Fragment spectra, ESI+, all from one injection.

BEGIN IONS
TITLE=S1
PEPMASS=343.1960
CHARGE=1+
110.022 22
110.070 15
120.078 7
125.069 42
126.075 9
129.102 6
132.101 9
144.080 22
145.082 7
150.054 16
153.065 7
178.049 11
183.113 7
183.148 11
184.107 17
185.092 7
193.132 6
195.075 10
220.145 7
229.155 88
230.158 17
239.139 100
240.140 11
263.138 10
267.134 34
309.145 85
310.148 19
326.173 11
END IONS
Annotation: C15H27N4O5+; most likely C15H26N4O5 as [M+H]+. No structure assigned. Confidence 0.92. Retention time: 1.7 min.
Assigned peaks: 110.070 C5H8N3+ | 125.069 C6H9N2O+ | 129.102 C6H13N2O+ | 132.101 C6H14NO2+ | 144.080 C10H10N+ | 150.054 C8H8NO2+ | 153.065 C7H9N2O2+ | 178.049 C9H8NO3+ | 183.113 C9H15N2O2+ | 183.148 C10H19N2O+ | 184.107 C8H14N3O2+ | 185.092 C8H13N2O3+ | 193.132 C11H17N2O+ | 195.075 C9H11N2O3+ | 229.155 C11H21N2O3+ | 239.139 C12H19N2O3+ | 263.138 C14H19N2O3+ loss of CH8N2O2 | 267.134 C13H19N2O4+ loss of C2H8N2O

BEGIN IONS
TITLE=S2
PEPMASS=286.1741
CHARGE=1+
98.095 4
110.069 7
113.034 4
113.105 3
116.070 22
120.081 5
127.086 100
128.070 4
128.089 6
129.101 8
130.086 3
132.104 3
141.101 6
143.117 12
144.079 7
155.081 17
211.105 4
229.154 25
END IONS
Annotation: C13H24N3O4+; most likely C13H23N3O4 as [M+H]+. No structure assigned. Confidence 0.95. Retention time: 1.8 min.
Chance of each structure for C13H23N3O4 [M+H]+: 0.20 Gly-Pro-Ile, CCC(C)C(NC(=O)C1CCCN1C(=O)CN)C(=O)O | 0.17 Gly-Pro-Leu, CC(C)CC(NC(=O)C1CCCN1C(=O)CN)C(=O)O | 0.63 something else
Assigned peaks: 110.069 C5H8N3+ | 113.034 C4H5N2O2+ | 116.070 C5H10NO2+ | 127.086 C6H11N2O+ | 128.070 C6H10NO2+ | 129.101 C6H13N2O+ | 141.101 C7H13N2O+ | 143.117 C7H15N2O+ | 144.079 C10H10N+ | 155.081 C7H11N2O2+ | 211.105 C10H15N2O3+ loss of C3H9NO | 229.154 C11H21N2O3+ loss of C2H3NO

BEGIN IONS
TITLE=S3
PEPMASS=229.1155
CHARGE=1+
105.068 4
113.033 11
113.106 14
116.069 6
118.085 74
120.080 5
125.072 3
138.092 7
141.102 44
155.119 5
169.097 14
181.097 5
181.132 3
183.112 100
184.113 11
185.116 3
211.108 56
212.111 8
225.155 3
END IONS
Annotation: C10H17N2O4+; most likely C10H16N2O4 as [M+H]+. No structure assigned. Confidence 0.81. Retention time: 1.8 min.
Chance of each structure for C10H16N2O4 [M+H]+: 0.25 Pyroglutamylvaline, CC(C)C(NC(=O)C1CCC(=O)N1)C(=O)O | 0.75 something else
Assigned peaks: 113.033 C4H5N2O2+ | 113.106 C6H13N2+ | 116.069 C5H10NO2+ | 118.085 C5H12NO2+ | 138.092 C8H12NO+ loss of C2H5NO3 | 141.102 C7H13N2O+ loss of C3H4O3 | 155.119 C8H15N2O+ loss of C2H2O3 | 169.097 C8H13N2O2+ loss of C2H4O2 | 181.097 C9H13N2O2+ loss of CH4O2 | 183.112 C9H15N2O2+ loss of CH2O2 | 211.108 C10H15N2O3+ loss of H2O

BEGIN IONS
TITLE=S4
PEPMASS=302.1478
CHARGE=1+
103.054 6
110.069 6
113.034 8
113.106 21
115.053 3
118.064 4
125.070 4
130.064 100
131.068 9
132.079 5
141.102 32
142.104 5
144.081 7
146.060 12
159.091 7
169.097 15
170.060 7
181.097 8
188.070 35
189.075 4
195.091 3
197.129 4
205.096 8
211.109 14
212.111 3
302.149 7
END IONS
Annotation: C16H20N3O3+; most likely C16H19N3O3 as [M+H]+. No structure assigned. Confidence 0.77. Retention time: 3.3 min.
Chance of each structure for C16H19N3O3 [M+H]+: 0.26 prolyltryptophan, O=C(O)C(Cc1c[nH]c2ccccc12)NC(=O)C1CCCN1 | 0.74 something else
Assigned peaks: 103.054 C8H7+ | 110.069 C5H8N3+ | 113.034 C4H5N2O2+ | 113.106 C6H13N2+ | 118.064 C8H8N+ | 125.070 C6H9N2O+ | 130.064 C9H8N+ | 132.079 C9H10N+ | 141.102 C7H13N2O+ | 144.081 C10H10N+ | 146.060 C9H8NO+ | 159.091 C10H11N2+ | 169.097 C8H13N2O2+ | 170.060 C11H8NO+ | 181.097 C9H13N2O2+ | 188.070 C11H10NO2+ | 197.129 C10H17N2O2+ | 205.096 C11H13N2O2+ loss of C5H7NO | 211.109 C15H15O+ loss of CH5N3O2 | 302.149 C16H20N3O3+ (precursor)

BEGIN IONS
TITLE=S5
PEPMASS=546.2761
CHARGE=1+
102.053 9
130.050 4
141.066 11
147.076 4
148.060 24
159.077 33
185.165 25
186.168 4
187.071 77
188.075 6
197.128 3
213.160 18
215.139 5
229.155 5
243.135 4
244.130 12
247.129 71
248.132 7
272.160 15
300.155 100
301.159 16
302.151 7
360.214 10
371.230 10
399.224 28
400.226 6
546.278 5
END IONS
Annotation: C23H40N5O10+; most likely C23H39N5O10 as [M+H]+. No structure assigned. Confidence 0.98. Retention time: 3.4 min.
Assigned peaks: 102.053 C4H8NO2+ | 141.066 C6H9N2O2+ | 159.077 C6H11N2O3+ | 185.165 C10H21N2O+ | 187.071 C7H11N2O4+ | 213.160 C11H21N2O2+ | 302.151 C9H24N3O8+ | 546.278 C23H40N5O10+ (precursor)

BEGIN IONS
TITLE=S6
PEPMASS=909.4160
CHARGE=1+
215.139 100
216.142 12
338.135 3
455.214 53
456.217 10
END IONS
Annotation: Composition C40H61N8O16+; not identified further. Confidence 0.97. Retention time: 3.6 min.
Assigned peaks: 215.139 C10H19N2O3+

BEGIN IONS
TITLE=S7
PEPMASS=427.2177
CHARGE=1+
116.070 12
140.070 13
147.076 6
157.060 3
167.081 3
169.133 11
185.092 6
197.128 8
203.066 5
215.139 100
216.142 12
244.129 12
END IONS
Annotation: Composition C19H31N4O7+; not identified further. Confidence 0.90. Retention time: 3.6 min.
Chance of each structure for C19H32N4O8 [M+H-H2O]+: 0.17 CC(C)C(NC(=O)C1CCCN1C(=O)C(NC(=O)C(N)CCC(=O)O)C(C)O)C(=O)O (in silico) | 0.83 something else
Assigned peaks: 116.070 C5H10NO2+ | 140.070 C7H10NO2+ | 147.076 C5H11N2O3+ | 169.133 C9H17N2O+ | 185.092 C8H13N2O3+ | 197.128 C10H17N2O2+ | 203.066 C7H11N2O5+ | 215.139 C10H19N2O3+

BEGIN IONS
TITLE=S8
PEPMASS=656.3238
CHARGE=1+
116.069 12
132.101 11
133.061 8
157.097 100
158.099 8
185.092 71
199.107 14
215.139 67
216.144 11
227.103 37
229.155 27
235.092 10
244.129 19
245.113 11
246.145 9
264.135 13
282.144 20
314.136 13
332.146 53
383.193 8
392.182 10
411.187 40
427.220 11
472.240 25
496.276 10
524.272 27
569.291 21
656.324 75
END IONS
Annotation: C28H46N7O11+; most likely C28H45N7O11 as [M+H]+. No structure assigned. Confidence 0.92. Retention time: 3.6 min.
Chance of each structure for C28H45N7O11 [M+H]+: 0.28 CCC(C)C(NC(=O)C(CCC(=O)O)NC(=O)C1CCCN1C(=O)C1CCCN1C(=O)C(N)CO)C(=O)NC(CC(N)=O)C(=O)O | 0.72 something else
Assigned peaks: 116.069 C5H10NO2+ | 132.101 C6H14NO2+ | 133.061 C4H9N2O3+ | 157.097 C7H13N2O2+ | 185.092 C8H13N2O3+ | 199.107 C9H15N2O3+ | 215.139 C10H19N2O3+ | 569.291 C25H41N6O9+ loss of C3H5NO2 | 656.324 C28H46N7O11+ (precursor)

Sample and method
Source: Photorhabdus or Xenorhabdus
Instrument: impact
Preparation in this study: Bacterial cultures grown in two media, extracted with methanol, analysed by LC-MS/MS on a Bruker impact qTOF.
Method: Bruker impact qTOF LC-MS/MS
Material: bacterial culture extract
Extract: methanol
Study: PhotoXeno Thai screen
